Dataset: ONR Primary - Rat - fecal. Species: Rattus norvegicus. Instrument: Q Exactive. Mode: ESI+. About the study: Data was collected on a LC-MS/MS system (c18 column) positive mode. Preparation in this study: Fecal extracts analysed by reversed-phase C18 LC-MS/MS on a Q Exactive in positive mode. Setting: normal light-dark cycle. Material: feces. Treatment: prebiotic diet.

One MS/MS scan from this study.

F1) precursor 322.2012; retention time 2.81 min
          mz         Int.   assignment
     55.0548           16      C4H7+
    101.0599           18    C5H9O2+
    138.0917            3   C8H12NO+
    166.0869            4  C9H12NO2+
    180.1001            3
    196.0966            9 C10H14NO3+
    197.1008            3
    204.1388           31  C13H18NO+
    222.1487           21 C13H20NO2+
    322.2015          100 C18H28NO4+ precursor

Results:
F1 (322.2012): The ion is C18H28NO4+.
